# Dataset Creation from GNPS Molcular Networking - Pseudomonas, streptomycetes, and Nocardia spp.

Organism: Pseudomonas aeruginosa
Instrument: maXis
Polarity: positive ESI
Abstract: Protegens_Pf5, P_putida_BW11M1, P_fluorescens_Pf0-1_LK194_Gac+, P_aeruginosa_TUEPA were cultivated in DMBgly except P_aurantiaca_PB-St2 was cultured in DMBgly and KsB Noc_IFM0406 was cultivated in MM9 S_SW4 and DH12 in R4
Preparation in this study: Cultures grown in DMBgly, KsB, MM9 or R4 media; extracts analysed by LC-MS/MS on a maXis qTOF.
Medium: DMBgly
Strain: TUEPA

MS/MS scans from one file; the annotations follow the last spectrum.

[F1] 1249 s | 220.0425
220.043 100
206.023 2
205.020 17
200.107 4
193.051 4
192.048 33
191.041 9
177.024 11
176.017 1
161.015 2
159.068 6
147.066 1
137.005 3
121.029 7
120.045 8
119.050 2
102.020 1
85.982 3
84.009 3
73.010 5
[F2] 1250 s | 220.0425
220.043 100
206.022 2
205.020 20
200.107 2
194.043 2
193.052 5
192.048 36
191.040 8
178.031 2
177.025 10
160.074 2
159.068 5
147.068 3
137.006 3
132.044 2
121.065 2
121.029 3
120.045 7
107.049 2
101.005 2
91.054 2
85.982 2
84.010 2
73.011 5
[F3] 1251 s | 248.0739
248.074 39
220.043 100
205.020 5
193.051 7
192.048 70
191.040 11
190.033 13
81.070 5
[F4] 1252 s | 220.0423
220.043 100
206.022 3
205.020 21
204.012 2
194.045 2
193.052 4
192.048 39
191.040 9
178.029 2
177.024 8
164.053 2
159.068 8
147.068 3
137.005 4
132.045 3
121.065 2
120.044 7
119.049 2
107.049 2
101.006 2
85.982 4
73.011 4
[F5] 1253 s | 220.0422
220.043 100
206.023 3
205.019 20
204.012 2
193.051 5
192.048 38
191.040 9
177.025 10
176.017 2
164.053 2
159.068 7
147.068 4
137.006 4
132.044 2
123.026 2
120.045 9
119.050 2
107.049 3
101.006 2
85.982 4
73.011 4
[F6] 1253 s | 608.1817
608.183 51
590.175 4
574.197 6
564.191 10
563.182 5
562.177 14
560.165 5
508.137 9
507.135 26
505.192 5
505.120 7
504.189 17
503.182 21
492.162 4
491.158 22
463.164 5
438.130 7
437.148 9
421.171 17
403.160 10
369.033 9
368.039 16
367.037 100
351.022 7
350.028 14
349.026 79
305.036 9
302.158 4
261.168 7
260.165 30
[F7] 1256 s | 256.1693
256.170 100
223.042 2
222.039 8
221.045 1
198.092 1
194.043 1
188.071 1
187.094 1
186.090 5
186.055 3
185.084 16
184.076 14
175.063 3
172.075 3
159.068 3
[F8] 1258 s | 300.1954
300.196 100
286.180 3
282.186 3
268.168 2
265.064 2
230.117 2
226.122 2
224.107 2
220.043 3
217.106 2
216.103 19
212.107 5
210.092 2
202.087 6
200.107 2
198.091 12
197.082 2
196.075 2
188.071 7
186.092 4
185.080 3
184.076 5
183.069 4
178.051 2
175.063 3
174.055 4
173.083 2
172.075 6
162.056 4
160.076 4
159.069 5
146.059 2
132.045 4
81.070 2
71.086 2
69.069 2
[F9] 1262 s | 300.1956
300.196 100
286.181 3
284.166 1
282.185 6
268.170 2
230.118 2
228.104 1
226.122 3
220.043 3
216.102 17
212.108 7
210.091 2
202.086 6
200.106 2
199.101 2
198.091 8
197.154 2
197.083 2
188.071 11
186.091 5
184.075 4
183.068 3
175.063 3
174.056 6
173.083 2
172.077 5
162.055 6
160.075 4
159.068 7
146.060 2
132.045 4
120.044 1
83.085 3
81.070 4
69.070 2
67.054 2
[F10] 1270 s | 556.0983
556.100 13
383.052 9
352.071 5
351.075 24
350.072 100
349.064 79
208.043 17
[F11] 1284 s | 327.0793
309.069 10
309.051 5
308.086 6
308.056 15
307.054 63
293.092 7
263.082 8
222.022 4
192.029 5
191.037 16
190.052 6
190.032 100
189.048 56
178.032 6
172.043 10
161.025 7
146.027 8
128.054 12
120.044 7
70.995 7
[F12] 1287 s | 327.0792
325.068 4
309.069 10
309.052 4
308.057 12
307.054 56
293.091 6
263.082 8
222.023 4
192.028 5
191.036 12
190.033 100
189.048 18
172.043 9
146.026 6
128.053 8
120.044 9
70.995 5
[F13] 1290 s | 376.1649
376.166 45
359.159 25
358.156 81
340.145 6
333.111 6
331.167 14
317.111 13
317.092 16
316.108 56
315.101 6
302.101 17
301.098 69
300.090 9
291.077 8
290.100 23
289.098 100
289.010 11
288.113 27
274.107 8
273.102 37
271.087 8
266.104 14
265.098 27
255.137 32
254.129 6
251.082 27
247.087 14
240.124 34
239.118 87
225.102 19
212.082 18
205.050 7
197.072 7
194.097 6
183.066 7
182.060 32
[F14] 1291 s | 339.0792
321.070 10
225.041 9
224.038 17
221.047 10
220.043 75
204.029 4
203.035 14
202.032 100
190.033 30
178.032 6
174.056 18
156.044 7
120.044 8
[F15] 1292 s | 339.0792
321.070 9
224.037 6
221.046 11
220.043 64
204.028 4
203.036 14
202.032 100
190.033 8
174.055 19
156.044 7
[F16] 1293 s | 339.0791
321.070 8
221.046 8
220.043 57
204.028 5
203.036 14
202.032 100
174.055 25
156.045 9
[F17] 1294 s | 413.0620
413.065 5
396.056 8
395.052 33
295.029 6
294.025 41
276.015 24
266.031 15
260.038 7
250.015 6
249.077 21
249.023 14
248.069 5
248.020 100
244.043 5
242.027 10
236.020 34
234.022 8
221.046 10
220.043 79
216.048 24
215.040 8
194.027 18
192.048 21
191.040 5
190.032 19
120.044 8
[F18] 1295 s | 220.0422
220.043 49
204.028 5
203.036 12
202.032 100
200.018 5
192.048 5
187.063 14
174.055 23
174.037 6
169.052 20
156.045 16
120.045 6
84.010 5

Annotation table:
F1 (220.0425): The ion is C11H10NO2S+. (p = 0.99).
Peak assignments: m/z 220.043 C11H10NO2S+ (precursor) | m/z 205.020 C10H7NO2S+• | m/z 192.048 C10H10NOS+ | m/z 191.041 C10H9NOS+• | m/z 177.024 C9H7NOS+• | m/z 176.017 C9H6NOS+ | m/z 159.068 C10H9NO+• | m/z 137.005 C7H5OS+ | m/z 121.029 C7H5O2+ | m/z 120.045 C7H6NO+ | m/z 119.050 C8H7O+ | m/z 73.010 C3H5S+
F2 (220.0425): The ion is C11H10NO2S+.
Peak assignments: m/z 220.043 C11H10NO2S+ (precursor) | m/z 205.020 C10H7NO2S+• | m/z 192.048 C10H10NOS+ | m/z 191.040 C10H9NOS+• | m/z 177.025 C9H7NOS+• | m/z 159.068 C10H9NO+• | m/z 137.006 C7H5OS+ | m/z 132.044 C8H6NO+ | m/z 121.065 C8H9O+ | m/z 121.029 C7H5O2+ | m/z 120.045 C7H6NO+ | m/z 107.049 C7H7O+ | m/z 101.005 C4H5OS+ | m/z 91.054 C7H7+ | m/z 73.011 C3H5S+
F3 (248.0739): Ion C13H14NO2S+, likely [M+H]+ of C13H13NO2S; structure open.
Peak assignments: m/z 248.074 C13H14NO2S+ (precursor) | m/z 220.043 C11H10NO2S+ | m/z 192.048 C10H10NOS+ | m/z 191.040 C10H9NOS+• | m/z 81.070 C6H9+
F4 (220.0423): The ion is C11H10NO2S+.
Peak assignments: m/z 220.043 C11H10NO2S+ (precursor) | m/z 205.020 C10H7NO2S+• | m/z 204.012 C10H6NO2S+ | m/z 192.048 C10H10NOS+ | m/z 191.040 C10H9NOS+• | m/z 177.024 C9H7NOS+• | m/z 164.053 C9H10NS+ | m/z 159.068 C10H9NO+• | m/z 137.005 C7H5OS+ | m/z 132.045 C8H6NO+ | m/z 121.065 C8H9O+ | m/z 120.044 C7H6NO+ | m/z 119.049 C8H7O+ | m/z 107.049 C7H7O+ | m/z 101.006 C4H5OS+ | m/z 73.011 C3H5S+
F5 (220.0422): The ion is C11H10NO2S+. (p = 0.99).
Peak assignments: m/z 220.043 C11H10NO2S+ (precursor) | m/z 205.019 C10H7NO2S+• | m/z 204.012 C10H6NO2S+ | m/z 192.048 C10H10NOS+ | m/z 191.040 C10H9NOS+• | m/z 177.025 C9H7NOS+• | m/z 176.017 C9H6NOS+ | m/z 164.053 C9H10NS+ | m/z 159.068 C10H9NO+• | m/z 137.006 C7H5OS+ | m/z 132.044 C8H6NO+ | m/z 123.026 C7H7S+ | m/z 120.045 C7H6NO+ | m/z 119.050 C8H7O+ | m/z 107.049 C7H7O+ | m/z 101.006 C4H5OS+ | m/z 73.011 C3H5S+
F6 (608.1817): C24H25F3N9O7+ fits the precursor and fragments; [M+H]+ of C24H24F3N9O7. Structure not assigned.
Peak assignments: m/z 608.183 C24H25F3N9O7+ (precursor) | m/z 590.175 C24H23F3N9O6+ | m/z 564.191 C23H25F3N9O5+ | m/z 562.177 C23H23F3N9O5+ | m/z 504.189 C21H25FN8O6+• | m/z 491.158 C23H20FN8O4+
F7 (256.1693): Unassigned.
F8 (300.1954): Ion C19H26NO2+, likely [M+H]+ of C19H25NO2; structure open. Class: Quinolines and derivatives. (p = 0.98).
Structure candidates for C19H25NO2 [M+H]+, most likely first: 1-hydroxy-3-methyl-2-[(E)-non-2-enyl]quinolin-4-one, CCCCCCC=CCc1c(C)c(=O)c2ccccc2n1O, p=22% | not listed, p=78%
Peak assignments: m/z 300.196 C19H26NO2+ (precursor) | m/z 286.180 C18H24NO2+ | m/z 282.186 C19H24NO+ | m/z 230.117 C14H16NO2+ | m/z 216.103 C13H14NO2+ | m/z 212.107 C14H14NO+ | m/z 202.087 C12H12NO2+ | m/z 200.107 C13H14NO+ | m/z 198.091 C13H12NO+ | m/z 188.071 C11H10NO2+ | m/z 186.092 C12H12NO+ | m/z 184.076 C12H10NO+ | m/z 183.069 C12H9NO+• | m/z 175.063 C10H9NO2+• | m/z 174.055 C10H8NO2+ | m/z 172.075 C11H10NO+ | m/z 162.056 C9H8NO2+ | m/z 160.076 C10H10NO+ | m/z 159.069 C10H9NO+• | m/z 132.045 C8H6NO+ | m/z 81.070 C6H9+ | m/z 71.086 C5H11+ | m/z 69.069 C5H9+
F9 (300.1956): Ion C19H26NO2+, likely [M+H]+ of C19H25NO2; structure open. Class: Quinolines and derivatives.
Structure candidates for C19H25NO2 [M+H]+, most likely first: 1-hydroxy-3-methyl-2-[(E)-non-2-enyl]quinolin-4-one, CCCCCCC=CCc1c(C)c(=O)c2ccccc2n1O, p=22% | not listed, p=78%
Peak assignments: m/z 300.196 C19H26NO2+ (precursor) | m/z 286.181 C18H24NO2+ | m/z 284.166 C18H22NO2+ | m/z 282.185 C19H24NO+ | m/z 268.170 C18H22NO+ | m/z 230.118 C14H16NO2+ | m/z 226.122 C15H16NO+ | m/z 216.102 C13H14NO2+ | m/z 212.108 C14H14NO+ | m/z 202.086 C12H12NO2+ | m/z 198.091 C13H12NO+ | m/z 197.154 C12H21O2+ | m/z 197.083 C13H11NO+• | m/z 188.071 C11H10NO2+ | m/z 186.091 C12H12NO+ | m/z 184.075 C12H10NO+ | m/z 183.068 C12H9NO+• | m/z 175.063 C10H9NO2+• | m/z 174.056 C10H8NO2+ | m/z 173.083 C11H11NO+• | m/z 172.077 C11H10NO+ | m/z 162.055 C9H8NO2+ | m/z 160.075 C10H10NO+ | m/z 159.068 C10H9NO+• | m/z 146.060 C9H8NO+ | m/z 132.045 C8H6NO+ | m/z 120.044 C7H6NO+ | m/z 83.085 C6H11+ | m/z 81.070 C6H9+ | m/z 69.070 C5H9+ | m/z 67.054 C5H7+
F10 (556.0983): C15H17F3N9O11+ fits the precursor and fragments; [M+H]+ of C15H16F3N9O11. Structure not assigned.
F11 (327.0793): Best ion formula, uncertain: C17H15N2O3S+.
Peak assignments: m/z 309.069 C17H13N2O2S+ | m/z 293.092 C17H13N2O3+ | m/z 263.082 C16H11N2O2+ | m/z 222.022 C10H8NO3S+ | m/z 189.048 C10H9N2S+ | m/z 178.032 C9H8NOS+ | m/z 172.043 C7H10NO2S+ | m/z 146.027 C5H8NO2S+ | m/z 120.044 C7H6NO+ | m/z 70.995 C3H3S+
F12 (327.0792): Best ion formula, uncertain: C17H15N2O3S+.
Peak assignments: m/z 309.069 C17H13N2O2S+ | m/z 293.091 C17H13N2O3+ | m/z 263.082 C16H11N2O2+ | m/z 222.023 C10H8NO3S+ | m/z 189.048 C10H9N2S+ | m/z 172.043 C7H10NO2S+ | m/z 146.026 C5H8NO2S+ | m/z 120.044 C7H6NO+ | m/z 70.995 C3H3S+
F13 (376.1649): Best ion formula, uncertain: C22H22N3O3+.
Peak assignments: m/z 376.166 C22H22N3O3+ (precursor) | m/z 358.156 C22H20N3O2+ | m/z 340.145 C22H18N3O+ | m/z 331.167 C21H21N3O+• | m/z 317.092 C19H13N2O3+ | m/z 316.108 C19H14N3O2+ | m/z 315.101 C21H15O3+ | m/z 301.098 C19H13N2O2+ | m/z 291.077 C17H11N2O3+ | m/z 289.098 C18H13N2O2+ | m/z 288.113 C18H14N3O+ | m/z 273.102 C18H13N2O+ | m/z 271.087 C18H11N2O+ | m/z 265.098 C16H13N2O2+ | m/z 255.137 C15H17N3O+• | m/z 254.129 C15H16N3O+ | m/z 251.082 C15H11N2O2+ | m/z 247.087 C16H11N2O+ | m/z 239.118 C15H15N2O+ | m/z 225.102 C14H13N2O+ | m/z 212.082 C12H10N3O+ | m/z 197.072 C12H9N2O+ | m/z 194.097 C14H12N+ | m/z 182.060 C12H8NO+
F14 (339.0792): Ion C18H15N2O3S+, likely [M+H]+ of C18H14N2O3S; structure open. Class: Benzene and substituted derivatives. (p = 0.90).
Peak assignments: m/z 321.070 C18H13N2O2S+ | m/z 224.038 C10H10NO3S+ | m/z 220.043 C11H10NO2S+ | m/z 202.032 C11H8NOS+ | m/z 178.032 C9H8NOS+ | m/z 174.056 C10H8NO2+ | m/z 156.044 C10H6NO+ | m/z 120.044 C7H6NO+
F15 (339.0792): Ion C18H15N2O3S+, likely [M+H]+ of C18H14N2O3S; structure open. Class: Benzene and substituted derivatives. (p = 0.92).
Peak assignments: m/z 321.070 C18H13N2O2S+ | m/z 224.037 C10H10NO3S+ | m/z 220.043 C11H10NO2S+ | m/z 202.032 C11H8NOS+ | m/z 174.055 C10H8NO2+ | m/z 156.044 C10H6NO+
F16 (339.0791): Ion C18H15N2O3S+, likely [M+H]+ of C18H14N2O3S; structure open. Class: Benzene and substituted derivatives.
Peak assignments: m/z 321.070 C18H13N2O2S+ | m/z 220.043 C11H10NO2S+ | m/z 202.032 C11H8NOS+ | m/z 174.055 C10H8NO2+ | m/z 156.045 C10H6NO+
F17 (413.0620): Ion C20H17N2O4S2+, likely [M+H]+ of C20H16N2O4S2; structure open.
Peak assignments: m/z 413.065 C20H17N2O4S2+ (precursor) | m/z 395.052 C20H15N2O3S2+ | m/z 294.025 C13H12NO3S2+ | m/z 276.015 C13H10NO2S2+ | m/z 266.031 C12H12NO2S2+ | m/z 260.038 C13H10NO3S+ | m/z 248.020 C12H10NOS2+ | m/z 244.043 C13H10NO2S+ | m/z 242.027 C13H8NO2S+ | m/z 236.020 C11H10NOS2+ | m/z 234.022 C11H8NO3S+ | m/z 220.043 C11H10NO2S+ | m/z 216.048 C12H10NOS+ | m/z 194.027 C9H8NO2S+ | m/z 192.048 C10H10NOS+ | m/z 120.044 C7H6NO+
F18 (220.0422): The ion is C11H10NO2S+. (p = 0.98).
Peak assignments: m/z 220.043 C11H10NO2S+ (precursor) | m/z 202.032 C11H8NOS+ | m/z 192.048 C10H10NOS+ | m/z 187.063 C11H9NO2+• | m/z 174.055 C10H8NO2+ | m/z 174.037 C10H8NS+ | m/z 169.052 C11H7NO+• | m/z 156.045 C10H6NO+ | m/z 120.045 C7H6NO+
